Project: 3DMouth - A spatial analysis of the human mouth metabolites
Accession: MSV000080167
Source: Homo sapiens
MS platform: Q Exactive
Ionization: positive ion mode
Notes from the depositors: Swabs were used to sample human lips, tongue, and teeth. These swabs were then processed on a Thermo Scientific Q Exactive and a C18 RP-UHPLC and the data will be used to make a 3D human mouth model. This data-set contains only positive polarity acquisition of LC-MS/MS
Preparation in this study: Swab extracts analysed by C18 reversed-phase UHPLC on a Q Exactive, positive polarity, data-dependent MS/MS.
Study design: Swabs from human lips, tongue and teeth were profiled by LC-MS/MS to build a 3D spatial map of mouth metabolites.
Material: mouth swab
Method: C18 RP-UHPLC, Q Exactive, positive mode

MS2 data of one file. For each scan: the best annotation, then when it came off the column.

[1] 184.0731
85.0289 -> 2
86.0969 -> 46 (C5H12N+ loss of H3PO4)
87.1002 -> 3
97.0287 -> 1
98.9845 -> 3 (H4O4P+ loss of C5H11N)
104.1074 -> 1
113.9639 -> 7
114.9565 -> 1
116.9721 -> 2
117.9798 -> 3
124.9999 -> 34 (C2H6O4P+ loss of C3H9N)
130.9817 -> 2
131.0188 -> 2
131.9742 -> 3
132.9669 -> 1
137.0791 -> 2
140.0703 -> 1
143.0190 -> 1
154.0350 -> 2
156.9744 -> 2
157.0345 -> 2
157.0971 -> 1
161.0095 -> 3
162.9665 -> 1
166.0578 -> 1
174.9853 -> 2
184.0732 -> 100 (precursor)
Annotation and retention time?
The ion is C5H15NO4P+. Estimated probability 1.00. tR 0.4 min.

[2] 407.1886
111.0451 -> 1
126.8696 -> 1
130.1606 -> 1
145.9694 -> 1
155.0701 -> 10
173.0831 -> 4
217.1081 -> 2 (C11H13N4O+ loss of C9H12F2O2)
311.0577 -> 1
349.1838 -> 5 (C18H23F2N4O+ loss of C2H2O2)
389.1797 -> 7 (C20H23F2N4O2+ loss of H2O)
390.1897 -> 5 (C20H24F2N4O2+•)
391.1479 -> 1
391.1953 -> 1
407.1880 -> 100 (precursor)
Identity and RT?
Best formula C20H24F2N4O3 as [M+H]+; not identified further. tR 2.1 min.

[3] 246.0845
79.9212 -> 2
83.0505 -> 3
84.0816 -> 2
84.9607 -> 3
100.0766 -> 3 (C5H10NO+ loss of C5H3N2NaO2)
111.0454 -> 9 (C6H7O2+ loss of C4H6N3NaO)
114.0915 -> 67 (C6H12NO+ loss of C4HN2NaO2)
115.0957 -> 8
118.0878 -> 13
123.0930 -> 4 (C7H11N2+ loss of C3H2NNaO3)
124.0886 -> 31
149.0724 -> 9
155.0719 -> 9
158.1198 -> 13
159.1236 -> 2
175.0890 -> 3
224.0413 -> 4
224.9303 -> 9
230.0965 -> 10
237.9108 -> 3
242.9089 -> 2
246.0845 -> 100 (precursor)
Identity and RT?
The ion is C10H13N3NaO3+. This ion alone may not settle the call. Estimated probability 0.95. tR 2.2 min.

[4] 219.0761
92.0499 -> 1
104.0497 -> 1
120.0445 -> 2 (C7H6NO+ loss of C4H5NO2)
132.0444 -> 3 (C8H6NO+ loss of C3H5NO2)
147.0551 -> 26 (C8H7N2O+ loss of C3H4O2)
148.0389 -> 1
148.0587 -> 2
150.0550 -> 1 (C8H8NO2+ loss of C3H3NO)
156.0737 -> 1
160.0506 -> 1
175.0501 -> 30 (C9H7N2O2+ loss of C2H4O)
176.0535 -> 4
219.0762 -> 100 (precursor)
Identity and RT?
The ion is C11H11N2O3+. Estimated probability 0.98. tR 2.8 min.

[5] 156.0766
83.0608 -> 4
93.0451 -> 2
95.0607 -> 6 (C5H7N2+ loss of CH3NO2)
110.0714 -> 100 (C5H8N3+ histidine immonium)
111.0748 -> 6
125.0025 -> 2
156.0765 -> 19 (precursor)
Identity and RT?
histidine, NC(Cc1c[nH]cn1)C(=O)O; C6H9N3O2, [M+H]+. No standard was run. Estimated probability 0.91. tR 0.3 min.
Chance of each structure for C6H9N3O2 [M+H]+: 91% histidine, NC(Cc1c[nH]cn1)C(=O)O | 9% none of these

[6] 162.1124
84.0813 -> 2 (C5H10N+ loss of C2H6O3)
84.9602 -> 1
85.0289 -> 7 (C4H5O2+ loss of C3H11NO)
98.0604 -> 11 (C5H8NO+ loss of C2H8O2)
99.0636 -> 1
100.0760 -> 1
100.1123 -> 1
102.0916 -> 7 (C5H12NO+ loss of C2H4O2)
103.0392 -> 25 (C4H7O3+ loss of C3H9N)
104.0425 -> 1
116.0707 -> 5 (C5H10NO2+ loss of C2H6O)
116.1071 -> 1
117.0548 -> 1
118.1227 -> 1 (C6H16NO+ loss of CO2)
119.0605 -> 1
120.9662 -> 3
130.0862 -> 1
144.0654 -> 4
156.9745 -> 2
162.1123 -> 100 (precursor)
What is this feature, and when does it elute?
The ion is C7H16NO3+. Estimated probability 1.00. tR 0.3 min.

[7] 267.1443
76.0776 -> 3
77.0245 -> 4 (C2H5O3+ loss of C9H18O4)
87.0405 -> 4
87.0445 -> 24 (C4H7O2+ loss of C7H16O5)
88.0769 -> 5
89.0601 -> 100 (C4H9O2+ loss of C7H14O5)
90.0643 -> 6
95.0864 -> 7 (C7H11+ loss of C4H12O7)
99.0451 -> 6 (C5H7O2+ loss of C6H16O5)
100.0769 -> 4
101.0613 -> 4
103.0405 -> 25
103.0758 -> 45 (C5H11O2+ loss of C6H12O5)
107.0715 -> 4 (C4H11O3+ loss of C7H12O4)
117.0548 -> 31 (C5H9O3+ loss of C6H14O4)
133.0876 -> 63
149.0731 -> 15
161.0818 -> 6 (C7H13O4+ loss of C4H10O3)
175.0514 -> 5
192.0797 -> 24
209.0806 -> 5
216.8943 -> 12
219.0597 -> 3
239.1532 -> 17
244.8893 -> 21
251.8067 -> 3
Annotation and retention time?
Likely formula C11H22O7 ([M+H]+, ion C11H23O7+). Estimated probability 0.96. tR 1.7 min.
Chance of each structure for C11H22O7 [M+H]+: 11% O=COCCOCCOCCOCCOCCO (in silico) | 89% none of these

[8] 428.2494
81.0705 -> 8 (C6H9+)
84.0813 -> 6
87.0443 -> 4 (C4H7O2+)
89.0602 -> 29 (C4H9O2+)
99.0445 -> 6 (C5H7O2+)
101.0601 -> 4
102.0917 -> 7
103.0758 -> 14 (C5H11O2+)
111.0443 -> 10 (C6H7O2+)
115.0391 -> 10 (C5H7O3+)
123.1169 -> 24 (C9H15+)
129.0545 -> 4 (C6H9O3+)
133.0860 -> 18
147.1015 -> 5 (C7H15O3+)
155.0701 -> 42
156.0734 -> 5
159.0651 -> 26 (C7H11O4+)
173.0807 -> 95 (C8H13O4+)
174.0845 -> 8
177.1127 -> 4
216.1228 -> 100 (C10H18NO4+)
217.1068 -> 13 (C10H17O5+)
242.1381 -> 4
261.1331 -> 14
283.1743 -> 9 (C12H27O7+ loss of C6H11NO3)
305.1588 -> 8
393.2104 -> 15 (C18H33O9+ loss of H2O + NH3)
394.2150 -> 4
Annotation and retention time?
The ion is C18H38NO10+. Estimated probability 0.98. tR 2.7 min.

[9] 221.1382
81.0712 -> 8 (C6H9+ loss of C4H12O5)
84.9601 -> 20
89.0602 -> 100 (C4H9O2+ loss of C6H12O3)
90.0642 -> 8
90.9779 -> 8
91.0548 -> 3
102.0919 -> 21
102.9712 -> 4
119.0494 -> 24 (C8H7O+ loss of C2H14O4)
121.1027 -> 2
123.1168 -> 13 (C9H15+ loss of CH6O5)
133.0859 -> 39
135.0453 -> 4
135.0930 -> 2
149.0722 -> 3
149.1072 -> 24
159.0924 -> 3
161.0730 -> 3
163.0388 -> 17
163.0885 -> 3
174.9863 -> 3
178.1225 -> 24
181.0996 -> 8
187.0883 -> 3
193.0310 -> 11
204.0787 -> 4
206.0921 -> 16
211.0421 -> 9
Identity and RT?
Likely formula C10H20O5 ([M+H]+, ion C10H21O5+). Estimated probability 0.95. tR 1.5 min.
Chance of each structure: 24% 15-Crown-5, C1COCCOCCOCCOCCO1 as [M+H]+ | 14% pentaethylene glycol, OCCOCCOCCOCCOCCO as [M+H-H2O]+ | 3% 1,2,5,8,11-pentaoxacyclopentadecane, C1CCOOCCOCCOCCOC1 as [M+H]+ | 59% none of these

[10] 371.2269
87.0445 -> 5 (C4H7O2+)
89.0601 -> 100 (C4H9O2+)
90.0645 -> 5
107.0706 -> 3
133.0858 -> 56
134.0894 -> 5
177.1120 -> 14 (C8H17O4+ loss of C8H18O5)
371.2324 -> 5 (precursor)
Which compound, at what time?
The ion is C16H35O9+. Likely class: Organooxygen compounds. Estimated probability 0.99. tR 2.0 min.

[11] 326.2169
87.0448 -> 10 (C4H7O2+)
89.0602 -> 32 (C4H9O2+)
100.0761 -> 49
101.0601 -> 100 (C5H9O2+)
101.0807 -> 10
103.0757 -> 54 (C5H11O2+)
117.0913 -> 9 (C6H13O2+)
133.0876 -> 24
145.0879 -> 6
147.1016 -> 20 (C7H15O3+ loss of C7H17NO4)
149.0729 -> 15
149.1092 -> 6
155.0721 -> 5
167.0837 -> 6
175.0524 -> 9
175.0890 -> 16
192.0768 -> 24
193.0621 -> 12
193.0969 -> 54
194.1032 -> 6
207.1161 -> 9
209.1382 -> 9 (C9H21O5+ loss of C5H11NO2)
210.0871 -> 25
211.1075 -> 43
250.1184 -> 22
251.1401 -> 19
259.1215 -> 5
309.1913 -> 9 (C14H29O7+ loss of NH3)
What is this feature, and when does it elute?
The ion is C14H32NO7+. Estimated probability 0.97. tR 2.3 min.

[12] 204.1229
85.0289 -> 100 (C4H5O2+ loss of C5H13NO2)
86.0322 -> 5
97.0286 -> 2
116.1071 -> 8 (C6H14NO+ loss of C3H4O3)
143.0188 -> 3
144.1017 -> 4
145.0494 -> 17 (C6H9O4+ loss of C3H9N)
161.0291 -> 2
181.9779 -> 4
185.0293 -> 2
199.9895 -> 8
204.1228 -> 45 (precursor)
Which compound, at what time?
The ion is C9H18NO4+. Estimated probability 1.00. tR 0.4 min.
Chance of each structure for C9H18NO4 [M+H]+: 30% Acetylcarnitine, CC(=O)OC(CC(=O)O)C[N+](C)(C)C | 70% none of these
